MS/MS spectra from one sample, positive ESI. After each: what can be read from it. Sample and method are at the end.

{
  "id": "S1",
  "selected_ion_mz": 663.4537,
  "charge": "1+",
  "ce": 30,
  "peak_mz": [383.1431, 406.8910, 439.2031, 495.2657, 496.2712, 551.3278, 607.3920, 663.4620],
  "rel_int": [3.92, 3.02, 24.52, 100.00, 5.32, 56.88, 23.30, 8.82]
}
Putatively Tris(2,4-di-tert-butylphenyl)phosphate (C42H63O4P, [M+H]+): CC(C)(C)c1ccc(OP(=O)(Oc2ccc(C(C)(C)C)cc2C(C)(C)C)Oc2ccc(C(C)(C)C)cc2C(C)(C)C)c(C(C)(C)C)c1. Class: Organic phosphoric acids and derivatives. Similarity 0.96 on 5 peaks. Observed at 16.1 min.

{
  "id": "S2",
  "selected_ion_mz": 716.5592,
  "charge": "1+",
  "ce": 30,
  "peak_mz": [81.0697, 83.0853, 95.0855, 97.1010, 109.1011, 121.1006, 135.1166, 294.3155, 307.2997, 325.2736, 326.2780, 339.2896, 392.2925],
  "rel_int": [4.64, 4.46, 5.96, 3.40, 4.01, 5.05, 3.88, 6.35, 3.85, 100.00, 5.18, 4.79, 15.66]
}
The ion is C40H79NO7P+. Class: Glycerophospholipids. (p = 0.99). Observed at 16.1 min.

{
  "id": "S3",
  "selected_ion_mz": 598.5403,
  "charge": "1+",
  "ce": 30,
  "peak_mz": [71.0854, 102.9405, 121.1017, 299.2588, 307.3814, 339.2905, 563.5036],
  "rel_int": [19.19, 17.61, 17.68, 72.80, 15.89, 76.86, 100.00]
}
Fragments are those of a diacylglycerol. Mass fits DG 15:0_18:1, C36H68O5, as [M+NH4]+. Observed at 16.1 min.

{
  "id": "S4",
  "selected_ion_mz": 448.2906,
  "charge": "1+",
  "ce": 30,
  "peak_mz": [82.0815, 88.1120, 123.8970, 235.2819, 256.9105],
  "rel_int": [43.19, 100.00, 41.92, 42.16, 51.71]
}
Not annotated. Observed at 16.1 min.

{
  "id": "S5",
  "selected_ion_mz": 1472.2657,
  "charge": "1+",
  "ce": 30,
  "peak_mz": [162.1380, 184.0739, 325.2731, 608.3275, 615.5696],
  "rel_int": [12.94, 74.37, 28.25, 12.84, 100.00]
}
Unassigned. Observed at 16.1 min.

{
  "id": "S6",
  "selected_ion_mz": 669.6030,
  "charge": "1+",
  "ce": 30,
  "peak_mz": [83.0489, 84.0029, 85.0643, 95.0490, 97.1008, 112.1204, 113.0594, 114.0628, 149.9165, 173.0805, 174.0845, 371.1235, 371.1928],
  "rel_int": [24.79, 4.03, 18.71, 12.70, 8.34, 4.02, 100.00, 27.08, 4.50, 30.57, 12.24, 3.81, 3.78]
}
Likely formula C41H80O6 ([M+H]+, ion C41H81O6+). (p = 0.76). Observed at 16.1 min.

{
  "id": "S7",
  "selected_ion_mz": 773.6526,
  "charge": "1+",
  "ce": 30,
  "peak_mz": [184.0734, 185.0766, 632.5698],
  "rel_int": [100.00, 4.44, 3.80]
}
Fragments are those of a sphingomyelin. Mass fits SM 39:1;O2, C44H89N2O6P, as [M+H]+. Observed at 16.1 min.

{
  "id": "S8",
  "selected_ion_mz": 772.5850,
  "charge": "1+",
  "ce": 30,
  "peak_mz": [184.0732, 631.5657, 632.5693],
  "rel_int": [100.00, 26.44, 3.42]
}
The ion is C43H83NO8P+. Class: Glycerophospholipids. (p = 1.00). Observed at 16.1 min.

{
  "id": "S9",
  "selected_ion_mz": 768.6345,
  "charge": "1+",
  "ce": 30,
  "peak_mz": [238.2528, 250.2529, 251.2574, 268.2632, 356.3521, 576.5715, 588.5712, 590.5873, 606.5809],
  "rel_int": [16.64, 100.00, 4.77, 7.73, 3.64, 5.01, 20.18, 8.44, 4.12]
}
Likely formula C45H85NO8 ([M+H]+, ion C45H86NO8+). (p = 0.99). Observed at 16.1 min.

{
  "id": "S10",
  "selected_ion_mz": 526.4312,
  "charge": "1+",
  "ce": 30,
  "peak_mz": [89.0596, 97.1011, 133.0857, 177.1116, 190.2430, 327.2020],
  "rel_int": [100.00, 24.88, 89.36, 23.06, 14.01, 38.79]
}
Likely formula C27H56O8 ([M+NH4]+, ion C27H60NO8+). Class: Organooxygen compounds. (p = 0.97). Observed at 16.1 min.
Ranked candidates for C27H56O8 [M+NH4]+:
CCCCCCCCCCCCCOCCOCCOCCOCCOCCOCCOCCO (0.19)
CCCCCCCCCCCC(C)OCCOCCOCCOCCOCCOCCOCCO (in silico) (0.10)
something else (0.71)

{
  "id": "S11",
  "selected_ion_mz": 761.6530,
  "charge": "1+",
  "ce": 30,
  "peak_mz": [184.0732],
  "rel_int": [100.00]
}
[M+H]+ of SM 38:0;O2, C43H89N2O6P (rule-based lipid annotation). Only the total of carbons and double bonds is known. Observed at 16.1 min.

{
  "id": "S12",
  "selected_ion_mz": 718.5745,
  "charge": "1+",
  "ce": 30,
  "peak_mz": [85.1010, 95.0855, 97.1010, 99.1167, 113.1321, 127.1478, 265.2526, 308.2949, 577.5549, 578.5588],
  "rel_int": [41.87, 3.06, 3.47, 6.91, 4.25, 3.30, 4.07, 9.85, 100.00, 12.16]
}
The ion is C40H81NO7P+. Class: Glycerophospholipids. (p = 0.99). Observed at 16.1 min.

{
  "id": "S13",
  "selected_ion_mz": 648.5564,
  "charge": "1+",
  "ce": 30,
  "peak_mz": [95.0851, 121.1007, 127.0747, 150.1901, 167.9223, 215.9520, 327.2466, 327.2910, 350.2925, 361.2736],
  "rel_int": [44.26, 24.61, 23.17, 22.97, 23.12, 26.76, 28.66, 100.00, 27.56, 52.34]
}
The ion is C40H74NO5+. (p = 0.92). Observed at 16.1 min.

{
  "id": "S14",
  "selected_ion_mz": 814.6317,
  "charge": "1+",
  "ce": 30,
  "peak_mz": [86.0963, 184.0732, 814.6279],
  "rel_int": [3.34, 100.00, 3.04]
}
Lipid: PC 38:2 (C46H88NO8P, [M+H]+). Observed at 16.1 min.

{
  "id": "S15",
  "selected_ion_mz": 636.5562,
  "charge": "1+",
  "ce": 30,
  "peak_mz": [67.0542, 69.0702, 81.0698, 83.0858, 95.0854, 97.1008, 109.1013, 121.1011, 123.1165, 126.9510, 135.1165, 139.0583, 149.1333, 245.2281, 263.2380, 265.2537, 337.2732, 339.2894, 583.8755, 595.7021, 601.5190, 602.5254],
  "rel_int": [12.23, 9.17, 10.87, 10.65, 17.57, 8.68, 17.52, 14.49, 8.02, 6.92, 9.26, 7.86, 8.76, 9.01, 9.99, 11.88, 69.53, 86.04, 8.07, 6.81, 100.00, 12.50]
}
Lipid: DG 18:1_18:2 (C39H70O5, [M+NH4]+). Observed at 16.1 min.

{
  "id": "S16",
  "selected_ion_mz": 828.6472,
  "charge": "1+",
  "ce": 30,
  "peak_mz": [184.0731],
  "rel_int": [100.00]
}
Tentative composition C47H91NO8P+. Observed at 16.1 min.

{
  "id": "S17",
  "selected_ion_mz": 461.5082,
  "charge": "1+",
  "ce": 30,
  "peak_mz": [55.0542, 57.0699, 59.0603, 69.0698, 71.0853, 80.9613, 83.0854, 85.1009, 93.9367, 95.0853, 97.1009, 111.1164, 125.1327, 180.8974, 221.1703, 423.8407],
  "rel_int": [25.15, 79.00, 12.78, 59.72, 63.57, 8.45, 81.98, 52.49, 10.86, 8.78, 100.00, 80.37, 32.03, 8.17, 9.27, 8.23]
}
Precursor ion composition C33H65+; no structure assigned. Observed at 16.1 min.

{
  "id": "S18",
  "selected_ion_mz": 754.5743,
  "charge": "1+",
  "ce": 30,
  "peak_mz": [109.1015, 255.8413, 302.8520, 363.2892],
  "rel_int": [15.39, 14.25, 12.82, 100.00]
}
The ion is C43H81NO7P+. Class: Glycerophospholipids. (p = 0.90). Observed at 16.1 min.

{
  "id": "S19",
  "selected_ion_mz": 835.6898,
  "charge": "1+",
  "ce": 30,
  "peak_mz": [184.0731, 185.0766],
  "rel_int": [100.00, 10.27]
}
The ion is C46H96N2O8P+. Class: Glycerophospholipids. (p = 0.99). Observed at 16.1 min.

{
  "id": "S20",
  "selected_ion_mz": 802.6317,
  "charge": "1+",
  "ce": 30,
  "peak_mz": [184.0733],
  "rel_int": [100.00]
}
Lipid PC 37:1 (C45H88NO8P, [M+H]+); chains and positions are not fixed. (p = 1.00). Observed at 16.1 min.

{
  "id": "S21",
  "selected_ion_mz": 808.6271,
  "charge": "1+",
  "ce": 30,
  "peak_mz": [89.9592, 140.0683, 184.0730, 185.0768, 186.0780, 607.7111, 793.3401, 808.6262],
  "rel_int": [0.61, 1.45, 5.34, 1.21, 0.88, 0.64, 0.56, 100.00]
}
No annotation. Observed at 16.1 min.

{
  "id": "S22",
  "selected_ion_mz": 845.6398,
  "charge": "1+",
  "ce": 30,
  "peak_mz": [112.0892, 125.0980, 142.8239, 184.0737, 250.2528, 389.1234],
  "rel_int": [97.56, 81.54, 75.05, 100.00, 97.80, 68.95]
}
No confident match or formula. Observed at 16.1 min.

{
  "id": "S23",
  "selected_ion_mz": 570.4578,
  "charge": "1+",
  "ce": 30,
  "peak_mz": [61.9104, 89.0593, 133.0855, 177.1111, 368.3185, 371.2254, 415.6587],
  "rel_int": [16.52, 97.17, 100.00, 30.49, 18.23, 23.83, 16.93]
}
Likely formula C29H60O9 ([M+NH4]+, ion C29H64NO9+). Class: Organooxygen compounds. (p = 0.93). Observed at 16.1 min.
Ranked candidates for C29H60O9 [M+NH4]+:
CCCCCCCCCCCC(C)OCCOCCOCCOCCOCCOCCOCCOCCO (0.26)
CCCCCCCCCCCCCOCCOCCOCCOCCOCCOCCOCCOCCO (0.14)
CCCCCCCCCCC(CC)OCCOCCOCCOCCOCCOCCOCCOCCO (in silico) (0.04)
CCCCCCC(CCCCCC)OCCOCCOCCOCCOCCOCCOCCOCCO (in silico) (0.03)
something else (0.53)

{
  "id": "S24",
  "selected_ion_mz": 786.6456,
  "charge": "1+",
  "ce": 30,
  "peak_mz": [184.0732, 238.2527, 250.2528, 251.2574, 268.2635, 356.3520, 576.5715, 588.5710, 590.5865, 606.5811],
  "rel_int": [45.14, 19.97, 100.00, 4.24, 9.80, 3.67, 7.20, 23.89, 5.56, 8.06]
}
Not annotated. Observed at 16.1 min.

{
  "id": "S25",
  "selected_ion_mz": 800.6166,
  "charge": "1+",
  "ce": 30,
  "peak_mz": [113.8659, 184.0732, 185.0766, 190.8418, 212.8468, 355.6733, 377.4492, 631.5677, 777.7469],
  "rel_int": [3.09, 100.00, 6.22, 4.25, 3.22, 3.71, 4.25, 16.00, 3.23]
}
The ion is C45H87NO8P+. Class: Glycerophospholipids. (p = 0.99). Observed at 16.1 min.

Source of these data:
Organism: Caenorhabditis elegans
Mass spectrometer: Thermo Orbitrap ID-X Tribrid
Time: day 1 adult
Method: positive mode lipidomics, C18
Medium: NGM plates with OP50, 51 mM NaCl
Genotype: wild type
Material: whole worms (day 1 adults)
Sample: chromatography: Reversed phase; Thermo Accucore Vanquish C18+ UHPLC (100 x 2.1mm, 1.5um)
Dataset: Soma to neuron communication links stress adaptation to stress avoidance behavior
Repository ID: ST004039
